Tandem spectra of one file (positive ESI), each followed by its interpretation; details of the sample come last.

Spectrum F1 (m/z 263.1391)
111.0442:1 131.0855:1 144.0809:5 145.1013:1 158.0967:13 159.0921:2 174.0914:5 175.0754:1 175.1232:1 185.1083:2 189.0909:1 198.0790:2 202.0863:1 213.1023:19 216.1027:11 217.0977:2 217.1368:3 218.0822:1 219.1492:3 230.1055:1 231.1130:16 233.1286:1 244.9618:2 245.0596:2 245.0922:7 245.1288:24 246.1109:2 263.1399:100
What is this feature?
Ion formula C14H19N2O3+; adduct and structure open. RT 2.9 min.
Peak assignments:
111.0442: C6H7O2+
131.0855: C10H11+
144.0809: C10H10N+
145.1013: C11H13+
158.0967: C11H12N+
159.0921: C10H11N2+
174.0914: C11H12NO+ (C3H7NO2 lost)
175.0754: C11H11O2+ (C3H8N2O lost)
175.1232: C11H15N2+ (C3H4O3 lost)
185.1083: C12H13N2+ (C2H6O3 lost)
189.0909: C12H13O2+ (C2H6N2O lost)
202.0863: C12H12NO2+ (C2H7NO lost)
213.1023: C13H13N2O+ (CH6O2 lost)
216.1027: C13H14NO2+ (CH5NO lost)
217.0977: C12H13N2O2+ (C2H6O lost)
218.0822: C12H12NO3+ (C2H7N lost)
219.1492: C13H19N2O+ (CO2 lost)
231.1130: C13H15N2O2+ (CH4O lost)
233.1286: C13H17N2O2+ (CH2O lost)
245.1288: C14H17N2O2+ (H2O lost)
263.1399: precursor

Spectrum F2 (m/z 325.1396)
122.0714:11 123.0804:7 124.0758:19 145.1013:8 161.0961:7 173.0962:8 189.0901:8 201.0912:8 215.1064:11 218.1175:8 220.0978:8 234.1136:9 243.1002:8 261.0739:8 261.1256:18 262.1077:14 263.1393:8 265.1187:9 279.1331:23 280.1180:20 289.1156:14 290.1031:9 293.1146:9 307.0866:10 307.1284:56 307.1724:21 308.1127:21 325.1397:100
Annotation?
Ion formula C15H21N2O6+; adduct and structure open. RT 3.0 min.
Peak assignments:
123.0804: C8H11O+
124.0758: C7H10NO+
145.1013: C11H13+
161.0961: C11H13O+
173.0962: C12H13O+
201.0912: C13H13O2+
215.1064: C14H15O2+
218.1175: C13H16NO2+
220.0978: C12H14NO3+
234.1136: C13H16NO3+ (C2H5NO3 lost)
262.1077: C14H16NO4+ (CH5NO2 lost)
263.1393: C14H19N2O3+ (CH2O3 lost)
265.1187: C13H17N2O4+ (C2H4O2 lost)
279.1331: C14H19N2O4+ (CH2O2 lost)
280.1180: C14H18NO5+ (CH3NO lost)
290.1031: C15H16NO5+ (H2O + NH3 lost)
293.1146: C14H17N2O5+ (CH4O lost)
307.1284: C15H19N2O5+ (H2O lost)
308.1127: C15H18NO6+ (NH3 lost)
325.1397: precursor

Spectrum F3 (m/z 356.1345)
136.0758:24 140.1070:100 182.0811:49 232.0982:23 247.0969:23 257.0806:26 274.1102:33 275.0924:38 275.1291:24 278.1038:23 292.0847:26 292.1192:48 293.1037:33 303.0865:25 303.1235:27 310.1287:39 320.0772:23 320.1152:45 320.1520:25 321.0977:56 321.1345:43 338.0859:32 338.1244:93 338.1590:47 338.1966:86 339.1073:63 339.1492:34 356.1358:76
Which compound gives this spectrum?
Ion formula C16H22NO8+; adduct and structure open. RT 3.0 min.
Peak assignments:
136.0758: C8H10NO+
140.1070: C8H14NO+
182.0811: C9H12NO3+
247.0969: C14H15O4+
257.0806: C15H13O4+ (CH9NO4 lost)
275.0924: C15H15O5+ (CH7NO3 lost)
292.1192: C15H18NO5+ (CH2O2 + H2O lost)
303.0865: C16H15O6+ (2 H2O + NH3 lost)
310.1287: C15H20NO6+ (CH2O2 lost)
321.0977: C16H17O7+ (H2O + NH3 lost)
338.1244: C16H20NO7+ (H2O lost)
339.1073: C16H19O8+ (NH3 lost)
356.1358: precursor

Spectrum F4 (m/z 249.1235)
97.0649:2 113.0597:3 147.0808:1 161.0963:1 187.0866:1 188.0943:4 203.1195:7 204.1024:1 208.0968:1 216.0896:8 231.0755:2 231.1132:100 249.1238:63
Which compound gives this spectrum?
Ion C13H17N2O3+, likely [M+H]+ of C13H16N2O3; structure open. RT 3.0 min.
Structure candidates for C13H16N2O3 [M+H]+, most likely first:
CC1=C(N2CC2)C(=O)C(CCO)=C(N2CC2)C1=O 0.07
Cc1c(CO)c2c(n1C)C(=O)C=C(N(C)C)C2=O 0.07
other 0.86
Peak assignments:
231.1132: C13H15N2O2+ (H2O lost)
249.1238: precursor

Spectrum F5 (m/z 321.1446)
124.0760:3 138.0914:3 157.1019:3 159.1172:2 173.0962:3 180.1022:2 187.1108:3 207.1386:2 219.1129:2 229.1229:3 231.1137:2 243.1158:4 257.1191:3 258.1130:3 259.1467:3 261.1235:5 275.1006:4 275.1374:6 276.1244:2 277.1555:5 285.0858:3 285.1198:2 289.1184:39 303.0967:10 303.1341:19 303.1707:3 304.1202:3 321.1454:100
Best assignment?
Ion formula C16H21N2O5+; adduct and structure open. RT 3.0 min.
Peak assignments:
124.0760: C7H10NO+
138.0914: C8H12NO+
157.1019: C12H13+
159.1172: C12H15+
173.0962: C12H13O+
180.1022: C10H14NO2+
207.1386: C13H19O2+
219.1129: C12H15N2O2+
229.1229: C15H17O2+ (CH4N2O3 lost)
231.1137: C13H15N2O2+ (C3H6O3 lost)
258.1130: C15H16NO3+ (CH5NO2 lost)
261.1235: C14H17N2O3+ (C2H4O2 lost)
276.1244: C15H18NO4+ (CH3NO lost)
277.1555: C15H21N2O3+ (CO2 lost)
289.1184: C15H17N2O4+ (CH4O lost)
303.1341: C16H19N2O4+ (H2O lost)
321.1454: precursor

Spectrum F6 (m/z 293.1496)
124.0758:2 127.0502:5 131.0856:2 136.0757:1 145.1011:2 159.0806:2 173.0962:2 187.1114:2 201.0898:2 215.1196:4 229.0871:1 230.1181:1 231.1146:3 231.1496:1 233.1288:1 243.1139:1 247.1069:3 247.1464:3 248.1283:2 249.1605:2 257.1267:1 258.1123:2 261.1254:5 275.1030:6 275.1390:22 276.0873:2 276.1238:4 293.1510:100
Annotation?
Ion formula C15H21N2O4+; adduct and structure open. RT 3.0 min.
Peak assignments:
124.0758: C7H10NO+
127.0502: C5H7N2O2+
131.0856: C10H11+
136.0757: C8H10NO+
145.1011: C11H13+
159.0806: C11H11O+
173.0962: C12H13O+
187.1114: C13H15O+
229.0871: C14H13O3+ (CH8N2O lost)
230.1181: C14H16NO2+ (CH5NO2 lost)
231.1496: C14H19N2O+ (CH2O3 lost)
233.1288: C13H17N2O2+ (C2H4O2 lost)
243.1139: C14H15N2O2+ (CH6O2 lost)
248.1283: C14H18NO3+ (CH3NO lost)
249.1605: C14H21N2O2+ (CO2 lost)
258.1123: C15H16NO3+ (H2O + NH3 lost)
275.1390: C15H19N2O3+ (H2O lost)
276.1238: C15H18NO4+ (NH3 lost)
293.1510: precursor

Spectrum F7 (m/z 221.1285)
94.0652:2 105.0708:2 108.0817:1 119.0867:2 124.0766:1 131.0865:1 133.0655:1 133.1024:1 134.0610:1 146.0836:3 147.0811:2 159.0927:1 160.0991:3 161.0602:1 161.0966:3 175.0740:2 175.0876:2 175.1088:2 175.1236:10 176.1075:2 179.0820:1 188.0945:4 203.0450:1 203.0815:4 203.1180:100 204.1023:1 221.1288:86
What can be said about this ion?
Ion C12H17N2O2+, likely [M+H]+ of C12H16N2O2; structure open. RT 3.1 min.
Peak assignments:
175.1236: C11H15N2+ (CH2O2 lost)
203.1180: C12H15N2O+ (H2O lost)
221.1288: precursor

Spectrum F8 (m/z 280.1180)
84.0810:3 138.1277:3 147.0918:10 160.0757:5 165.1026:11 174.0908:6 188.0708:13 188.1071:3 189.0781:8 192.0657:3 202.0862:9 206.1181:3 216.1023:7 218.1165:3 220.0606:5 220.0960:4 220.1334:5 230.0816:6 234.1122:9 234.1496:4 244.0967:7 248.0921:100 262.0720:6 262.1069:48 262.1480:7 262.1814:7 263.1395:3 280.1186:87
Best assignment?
Ion formula C14H18NO5+; adduct and structure open. RT 3.1 min.
Peak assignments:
160.0757: C10H10NO+
174.0908: C11H12NO+
188.0708: C11H10NO2+ (C3H8O3 lost)
202.0862: C12H12NO2+ (C2H6O3 lost)
216.1023: C13H14NO2+ (CH2O2 + H2O lost)
220.0606: C11H10NO4+ (C3H8O lost)
230.0816: C13H12NO3+ (CH6O2 lost)
234.1122: C13H16NO3+ (CH2O2 lost)
244.0967: C14H14NO3+ (2 H2O lost)
248.0921: C13H14NO4+ (CH4O lost)
262.1069: C14H16NO4+ (H2O lost)
280.1186: precursor

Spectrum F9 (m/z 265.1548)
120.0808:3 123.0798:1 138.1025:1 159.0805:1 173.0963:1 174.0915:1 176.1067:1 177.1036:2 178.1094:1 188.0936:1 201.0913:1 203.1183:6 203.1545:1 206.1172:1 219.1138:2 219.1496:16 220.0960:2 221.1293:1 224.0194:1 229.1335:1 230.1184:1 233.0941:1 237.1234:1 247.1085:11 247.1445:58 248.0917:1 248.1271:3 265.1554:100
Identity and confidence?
Ion formula C14H21N2O3+; adduct and structure open. RT 3.1 min.
Peak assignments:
120.0808: C8H10N+
203.1183: C12H15N2O+ (C2H6O2 lost)
219.1496: C13H19N2O+ (CH2O2 lost)
247.1445: C14H19N2O2+ (H2O lost)
265.1554: precursor

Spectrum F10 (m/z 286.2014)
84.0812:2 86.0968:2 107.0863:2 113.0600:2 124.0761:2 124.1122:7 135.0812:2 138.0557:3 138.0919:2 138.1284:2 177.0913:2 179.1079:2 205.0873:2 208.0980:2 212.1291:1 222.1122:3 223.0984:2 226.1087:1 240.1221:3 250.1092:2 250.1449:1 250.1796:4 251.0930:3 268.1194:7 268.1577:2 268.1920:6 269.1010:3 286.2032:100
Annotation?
Ion formula C15H28NO4+; adduct and structure open. Another ion of the same compound would help confirm this. RT 3.1 min.
Peak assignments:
84.0812: C5H10N+
86.0968: C5H12N+
107.0863: C8H11+
113.0600: C6H9O2+
124.0761: C7H10NO+
124.1122: C8H14N+
135.0812: C9H11O+
138.0557: C7H8NO2+
138.0919: C8H12NO+
138.1284: C9H16N+
212.1291: C11H18NO3+ (C4H10O lost)
250.1796: C15H24NO2+ (2 H2O lost)
268.1920: C15H26NO3+ (H2O lost)
286.2032: precursor

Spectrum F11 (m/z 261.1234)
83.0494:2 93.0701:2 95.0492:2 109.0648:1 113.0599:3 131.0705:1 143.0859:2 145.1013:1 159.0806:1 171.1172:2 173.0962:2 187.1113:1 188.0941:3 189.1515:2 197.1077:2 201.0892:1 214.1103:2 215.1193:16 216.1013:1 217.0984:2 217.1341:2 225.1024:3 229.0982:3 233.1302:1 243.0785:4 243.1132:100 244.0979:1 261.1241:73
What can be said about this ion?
Ion formula C14H17N2O3+; adduct and structure open. RT 3.1 min.
Peak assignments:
243.1132: C14H15N2O2+ (H2O lost)
261.1241: precursor

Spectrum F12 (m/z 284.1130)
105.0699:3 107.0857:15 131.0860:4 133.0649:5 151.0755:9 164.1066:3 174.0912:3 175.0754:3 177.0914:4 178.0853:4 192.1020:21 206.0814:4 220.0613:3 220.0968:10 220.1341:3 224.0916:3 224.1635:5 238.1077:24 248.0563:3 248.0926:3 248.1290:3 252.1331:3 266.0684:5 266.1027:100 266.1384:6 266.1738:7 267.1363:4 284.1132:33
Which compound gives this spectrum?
Ion C13H18NO6+, likely [M+H]+ of C13H17NO6; structure open. RT 3.2 min.
Peak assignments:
107.0857: C8H11+
133.0649: C9H9O+
151.0755: C9H11O2+
192.1020: C11H14NO2+ (C2H4O4 lost)
220.0968: C12H14NO3+ (CH2O2 + H2O lost)
238.1077: C12H16NO4+ (CH2O2 lost)
266.1027: C13H16NO5+ (H2O lost)
284.1132: precursor

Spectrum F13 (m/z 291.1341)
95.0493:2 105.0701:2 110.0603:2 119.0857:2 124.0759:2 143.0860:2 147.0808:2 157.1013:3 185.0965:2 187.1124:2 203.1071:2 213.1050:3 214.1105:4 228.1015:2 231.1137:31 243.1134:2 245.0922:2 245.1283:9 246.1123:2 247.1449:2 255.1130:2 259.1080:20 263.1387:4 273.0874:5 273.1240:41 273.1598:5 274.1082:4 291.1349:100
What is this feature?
Ion formula C15H19N2O4+; adduct and structure open. RT 3.2 min.
Peak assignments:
95.0493: C6H7O+
105.0701: C8H9+
110.0603: C6H8NO+
119.0857: C9H11+
124.0759: C7H10NO+
143.0860: C11H11+
147.0808: C10H11O+
157.1013: C12H13+
185.0965: C13H13O+
187.1124: C13H15O+
203.1071: C13H15O2+ (C2H4N2O2 lost)
228.1015: C14H14NO2+ (CH5NO2 lost)
231.1137: C13H15N2O2+ (C2H4O2 lost)
243.1134: C14H15N2O2+ (CH4O2 lost)
245.0922: C13H13N2O3+ (C2H6O lost)
245.1283: C14H17N2O2+ (CH2O2 lost)
246.1123: C14H16NO3+ (CH3NO lost)
247.1449: C14H19N2O2+ (CO2 lost)
255.1130: C15H15N2O2+ (2 H2O lost)
259.1080: C14H15N2O3+ (CH4O lost)
263.1387: C14H19N2O3+ (CO lost)
273.1240: C15H17N2O3+ (H2O lost)
274.1082: C15H16NO4+ (NH3 lost)
291.1349: precursor

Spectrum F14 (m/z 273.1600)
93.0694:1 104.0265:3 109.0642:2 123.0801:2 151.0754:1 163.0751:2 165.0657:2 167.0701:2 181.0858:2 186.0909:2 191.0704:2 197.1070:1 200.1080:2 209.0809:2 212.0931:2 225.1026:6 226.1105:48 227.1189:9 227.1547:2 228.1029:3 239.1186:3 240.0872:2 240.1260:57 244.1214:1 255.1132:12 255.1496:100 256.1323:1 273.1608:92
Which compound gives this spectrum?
Ion formula C16H21N2O2+; adduct and structure open. RT 3.3 min.
Peak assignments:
225.1026: C14H13N2O+ (C2H8O lost)
226.1105: C14H14N2O+•
227.1189: C14H15N2O+ (C2H6O lost)
240.1260: C15H16N2O+•
255.1496: C16H19N2O+ (H2O lost)
273.1608: precursor

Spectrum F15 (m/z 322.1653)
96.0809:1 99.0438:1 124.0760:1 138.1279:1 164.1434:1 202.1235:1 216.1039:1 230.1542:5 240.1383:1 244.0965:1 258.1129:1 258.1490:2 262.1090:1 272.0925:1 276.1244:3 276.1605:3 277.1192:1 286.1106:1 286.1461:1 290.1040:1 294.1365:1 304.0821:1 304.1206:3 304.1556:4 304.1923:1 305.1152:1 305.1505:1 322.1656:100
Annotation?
Ion C17H24NO5+, likely [M+H]+ of C17H23NO5; structure open. RT 3.3 min.
Peak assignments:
96.0809: C6H10N+
99.0438: C5H7O2+
124.0760: C7H10NO+
138.1279: C9H16N+
164.1434: C11H18N+
202.1235: C13H16NO+
230.1542: C15H20NO+ (C2H4O4 lost)
240.1383: C16H18NO+ (CH6O4 lost)
244.0965: C14H14NO3+ (C3H10O2 lost)
258.1129: C15H16NO3+ (C2H8O2 lost)
258.1490: C16H20NO2+ (CH2O2 + H2O lost)
276.1244: C15H18NO4+ (C2H6O lost)
276.1605: C16H22NO3+ (CH2O2 lost)
304.1556: C17H22NO4+ (H2O lost)
322.1656: precursor

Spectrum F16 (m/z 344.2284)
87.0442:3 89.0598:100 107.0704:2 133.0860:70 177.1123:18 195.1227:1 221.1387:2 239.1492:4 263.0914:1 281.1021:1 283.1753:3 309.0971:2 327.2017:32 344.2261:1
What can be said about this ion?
heptaethylene glycol, OCCOCCOCCOCCOCCOCCOCCO; C14H30O8, [M+NH4]+. No standard was run. Class: Organooxygen compounds. RT 3.3 min.
Structure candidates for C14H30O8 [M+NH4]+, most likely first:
heptaethylene glycol, OCCOCCOCCOCCOCCOCCOCCO 0.96
other 0.04
Peak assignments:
89.0598: C4H9O2+ (*CCOCCO)
133.0860: C6H13O3+ (*CCOCCOCCO)
177.1123: C8H17O4+ (*CCOCCOCCOCCO)
327.2017: C14H31O8+ (NH3 lost)
344.2261: precursor

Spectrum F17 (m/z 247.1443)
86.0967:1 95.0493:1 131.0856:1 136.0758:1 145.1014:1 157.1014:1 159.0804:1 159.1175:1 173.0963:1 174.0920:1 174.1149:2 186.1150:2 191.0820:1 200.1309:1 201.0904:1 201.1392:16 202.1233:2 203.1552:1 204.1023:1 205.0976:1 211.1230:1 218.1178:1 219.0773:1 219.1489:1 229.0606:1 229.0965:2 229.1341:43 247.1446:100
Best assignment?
Ion formula C14H19N2O2+; adduct and structure open. RT 3.3 min.
Peak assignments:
201.1392: C13H17N2+ (CH2O2 lost)
229.1341: C14H17N2O+ (H2O lost)
247.1446: precursor

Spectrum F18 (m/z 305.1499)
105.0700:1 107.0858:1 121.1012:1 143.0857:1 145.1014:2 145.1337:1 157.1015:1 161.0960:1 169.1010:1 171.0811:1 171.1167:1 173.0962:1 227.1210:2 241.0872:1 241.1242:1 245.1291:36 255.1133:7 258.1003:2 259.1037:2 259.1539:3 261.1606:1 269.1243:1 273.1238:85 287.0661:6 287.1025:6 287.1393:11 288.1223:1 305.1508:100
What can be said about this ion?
Ion formula C16H21N2O4+; adduct and structure open. RT 3.3 min.
Peak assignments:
245.1291: C14H17N2O2+ (C2H4O2 lost)
255.1133: C15H15N2O2+ (CH6O2 lost)
273.1238: C15H17N2O3+ (CH4O lost)
287.1393: C16H19N2O3+ (H2O lost)
305.1508: precursor

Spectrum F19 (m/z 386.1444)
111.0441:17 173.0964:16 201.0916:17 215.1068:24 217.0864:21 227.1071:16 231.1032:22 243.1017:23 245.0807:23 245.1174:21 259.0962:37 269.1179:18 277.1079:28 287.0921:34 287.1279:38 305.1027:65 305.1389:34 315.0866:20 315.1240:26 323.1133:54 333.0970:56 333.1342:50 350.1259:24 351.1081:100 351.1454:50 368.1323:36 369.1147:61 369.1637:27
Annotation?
Ion C17H24NO9+, likely [M+NH4]+ of C17H20O9; structure open. RT 3.4 min.
Peak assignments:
111.0441: C6H7O2+
173.0964: C12H13O+
201.0916: C13H13O2+
215.1068: C14H15O2+
217.0864: C13H13O3+
227.1071: C15H15O2+
243.1017: C15H15O3+
245.0807: C14H13O4+
245.1174: C15H17O3+
259.0962: C15H15O4+
277.1079: C15H17O5+
287.0921: C16H15O5+ (CH9NO4 lost)
305.1027: C16H17O6+ (CH7NO3 lost)
315.0866: C17H15O6+ (H9NO3 lost)
323.1133: C16H19O7+ (CH5NO2 lost)
333.0970: C17H17O7+ (2 H2O + NH3 lost)
351.1081: C17H19O8+ (H2O + NH3 lost)

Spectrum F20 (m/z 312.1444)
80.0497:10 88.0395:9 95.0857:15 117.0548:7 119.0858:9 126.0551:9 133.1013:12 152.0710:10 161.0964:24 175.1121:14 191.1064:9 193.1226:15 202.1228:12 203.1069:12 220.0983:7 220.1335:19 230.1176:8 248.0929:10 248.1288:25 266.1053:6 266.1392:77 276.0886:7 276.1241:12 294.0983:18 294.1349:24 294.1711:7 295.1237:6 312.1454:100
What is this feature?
Ion C15H22NO6+, likely [M+H]+ of C15H21NO6; structure open. RT 3.4 min.
Structure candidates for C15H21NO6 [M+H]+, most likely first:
Domoic acid, CC(=CC=CC(C)C(=O)O)C1CNC(C(=O)O)C1CC(=O)O 0.11
other 0.89
Peak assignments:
80.0497: C5H6N+
88.0395: C3H6NO2+
95.0857: C7H11+
117.0548: C5H9O3+
119.0858: C9H11+
126.0551: C6H8NO2+
133.1013: C10H13+
152.0710: C8H10NO2+
161.0964: C11H13O+
175.1121: C12H15O+
191.1064: C12H15O2+
193.1226: C12H17O2+
202.1228: C13H16NO+
203.1069: C13H15O2+
220.1335: C13H18NO2+ (C2H4O4 lost)
230.1176: C14H16NO2+ (CH6O4 lost)
248.0929: C13H14NO4+ (C2H8O2 lost)
248.1288: C14H18NO3+ (CH2O2 + H2O lost)
266.1392: C14H20NO4+ (CH2O2 lost)
276.1241: C15H18NO4+ (2 H2O lost)
294.1349: C15H20NO5+ (H2O lost)
312.1454: precursor

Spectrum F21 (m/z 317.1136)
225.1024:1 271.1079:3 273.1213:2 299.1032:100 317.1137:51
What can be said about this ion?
Ion formula C16H17N2O5+; adduct and structure open. RT 3.4 min.
Peak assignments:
299.1032: C16H15N2O4+ (H2O lost)
317.1137: precursor

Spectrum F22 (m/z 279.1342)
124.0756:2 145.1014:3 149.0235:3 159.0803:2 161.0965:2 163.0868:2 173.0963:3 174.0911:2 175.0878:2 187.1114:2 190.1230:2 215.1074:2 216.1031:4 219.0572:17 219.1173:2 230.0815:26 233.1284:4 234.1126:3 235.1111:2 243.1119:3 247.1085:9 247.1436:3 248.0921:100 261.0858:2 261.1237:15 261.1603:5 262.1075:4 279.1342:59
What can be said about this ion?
Ion formula C14H19N2O4+; adduct and structure open. RT 3.5 min.
Peak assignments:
230.0815: C13H12NO3+ (CH7NO lost)
233.1284: C13H17N2O2+ (CH2O2 lost)
247.1085: C13H15N2O3+ (CH4O lost)
248.0921: C13H14NO4+ (CH5N lost)
261.1237: C14H17N2O3+ (H2O lost)
262.1075: C14H16NO4+ (NH3 lost)
279.1342: precursor

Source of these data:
Source given for the study: environmental samples
Acquired on: Q Exactive
Study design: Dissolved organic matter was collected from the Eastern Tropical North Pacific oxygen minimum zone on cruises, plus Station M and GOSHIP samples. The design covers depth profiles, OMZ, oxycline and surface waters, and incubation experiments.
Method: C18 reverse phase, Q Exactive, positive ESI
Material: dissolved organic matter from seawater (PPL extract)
Extract: solid phase extraction (PPL), methanol
Project: Lab ETNP 2017 and 2018
